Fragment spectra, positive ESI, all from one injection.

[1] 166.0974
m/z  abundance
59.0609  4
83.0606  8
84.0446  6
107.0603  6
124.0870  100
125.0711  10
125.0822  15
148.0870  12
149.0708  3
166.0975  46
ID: Composition C8H12N3O+; not identified further. Elutes at 1308 s.
Assigned peaks: 166.0975 C8H12N3O+ precursor; 148.0870 C8H10N3+ (loss of H2O); 125.0711 C6H9N2O+ (loss of C2H3N); 124.0870 C6H10N3+ (loss of C2H2O); 107.0603 C6H7N2+ (loss of C2H5NO); 84.0446 C4H6NO+ (loss of C4H6N2); 83.0606 C4H7N2+ (loss of C4H5NO)

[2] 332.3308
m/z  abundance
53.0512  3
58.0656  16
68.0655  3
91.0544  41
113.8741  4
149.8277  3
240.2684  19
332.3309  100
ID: Benzyl-dimethyl-tetradecylammonium, CCCCCCCCCCCCCC[N+](C)(C)Cc1ccccc1 or a close isomer (C23H42N, [M]+). Class: Benzene and substituted derivatives. Elutes at 1321 s.
Assigned peaks: 332.3309 C23H42N+ precursor; 240.2684 C16H34N+ (loss of C7H8); 91.0544 C7H7+; 58.0656 C3H8N+
Chance of each structure for C23H42N [M]+: Benzyl-dimethyl-tetradecylammonium, CCCCCCCCCCCCCC[N+](C)(C)Cc1ccccc1, p=0.95; something else, p=0.05

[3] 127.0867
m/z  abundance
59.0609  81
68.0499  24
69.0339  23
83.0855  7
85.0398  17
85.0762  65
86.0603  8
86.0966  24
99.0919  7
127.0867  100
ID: Composition C6H11N2O+; not identified further. Elutes at 1311 s.
Assigned peaks: 127.0867 C6H11N2O+ precursor; 99.0919 C5H11N2+ (loss of CO); 86.0603 C4H8NO+ (loss of C2H3N); 85.0762 C4H9N2+ (loss of C2H2O); 85.0398 C3H5N2O+ (loss of C3H6); 69.0339 C4H5O+ (loss of C2H6N2); 68.0499 C4H6N+ (loss of C2H5NO); 59.0609 C2H7N2+ (loss of C4H4O)

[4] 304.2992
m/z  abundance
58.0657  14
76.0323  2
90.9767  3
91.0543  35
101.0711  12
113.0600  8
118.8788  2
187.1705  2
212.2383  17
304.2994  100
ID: Benzododecinium, CCCCCCCCCCCC[N+](C)(C)Cc1ccccc1 or a close isomer (C21H38N, [M]+). Elutes at 1316 s.
Assigned peaks: 304.2994 C21H38N+ precursor; 212.2383 C14H30N+ (loss of C7H8); 91.0543 C7H7+; 58.0657 C3H8N+
Chance of each structure for C21H38N [M]+: Benzododecinium, CCCCCCCCCCCC[N+](C)(C)Cc1ccccc1, p=0.99; something else, p=0.01

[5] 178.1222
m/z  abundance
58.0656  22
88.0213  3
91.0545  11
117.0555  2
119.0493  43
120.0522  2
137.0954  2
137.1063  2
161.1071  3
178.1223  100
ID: Composition C11H16NO+; not identified further. Class: Benzene and substituted derivatives. Elutes at 1312 s.
Assigned peaks: 178.1223 C11H16NO+ precursor; 119.0493 C8H7O+ (loss of C3H9N); 91.0545 C7H7+ (loss of C4H9NO); 58.0656 C3H8N+
Chance of each structure for C11H16NO [M]+: (3-formylphenyl)methyl-trimethylazanium, C[N+](C)(C)Cc1cccc(C=O)c1, p=0.34; (2-formylphenyl)methyl-trimethylazanium, C[N+](C)(C)Cc1ccccc1C=O, p=0.27; trimethyl(phenacyl)azanium, C[N+](C)(C)CC(=O)c1ccccc1, p=0.16; (4-formylphenyl)methyl-trimethylazanium, C[N+](C)(C)Cc1ccc(C=O)cc1, p=0.04; something else, p=0.19

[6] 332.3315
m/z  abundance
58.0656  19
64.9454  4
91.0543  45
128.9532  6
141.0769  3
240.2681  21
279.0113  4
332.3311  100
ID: Benzyl-dimethyl-tetradecylammonium, CCCCCCCCCCCCCC[N+](C)(C)Cc1ccccc1 or a close isomer (C23H42N, [M]+). Class: Benzene and substituted derivatives. Elutes at 1310 s.
Assigned peaks: 332.3311 C23H42N+ precursor; 240.2681 C16H34N+ (loss of C7H8); 91.0543 C7H7+; 58.0656 C3H8N+
Chance of each structure for C23H42N [M]+: Benzyl-dimethyl-tetradecylammonium, CCCCCCCCCCCCCC[N+](C)(C)Cc1ccccc1, p=0.95; something else, p=0.05

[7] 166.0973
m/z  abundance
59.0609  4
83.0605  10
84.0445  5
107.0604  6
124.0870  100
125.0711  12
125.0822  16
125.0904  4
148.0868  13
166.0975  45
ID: Ion C8H12N3O+, likely [M+H]+ of C8H11N3O; structure open. Elutes at 1319 s.
Assigned peaks: 166.0975 C8H12N3O+ precursor; 148.0868 C8H10N3+ (loss of H2O); 125.0711 C6H9N2O+ (loss of C2H3N); 124.0870 C6H10N3+ (loss of C2H2O); 107.0604 C6H7N2+ (loss of C2H5NO); 84.0445 C4H6NO+ (loss of C4H6N2); 83.0605 C4H7N2+ (loss of C4H5NO)
Chance of each structure for C8H11N3O [M+H]+: N-(2,5-dimethylpyrimidin-4-yl)acetamide, CC(=O)Nc1nc(C)ncc1C (in silico), p=0.09; CC(=O)Nc1cnc(C)nc1C (in silico), p=0.04; CC(=O)Nc1nc(C)cnc1C (in silico), p=0.04; something else, p=0.83

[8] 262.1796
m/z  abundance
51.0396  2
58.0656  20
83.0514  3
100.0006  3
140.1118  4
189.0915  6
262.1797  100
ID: Composition C16H24NO2+; not identified further. Elutes at 1322 s.
Assigned peaks: 262.1797 C16H24NO2+ precursor; 189.0915 C12H13O2+ (loss of C4H11N); 58.0656 C3H8N+
Chance of each structure: Axomadol, COc1cccc(C2(O)CC(O)CCC2CN(C)C)c1 as [M+H-H2O]+, p=0.22; CC1(C)CC(=O)C(C(O)c2ccccc2)C(C)(C)N1 as [M+H]+, p=0.06; something else, p=0.72

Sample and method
Instrument: Q-Exactive plus
Method: MS1 resolution 17K, TOP8
Material: NIST standard mixture
Dose: 0.25 relative concentration
Run type: standard
Dataset: MassFuser evaluation - NIH and NIST datasets
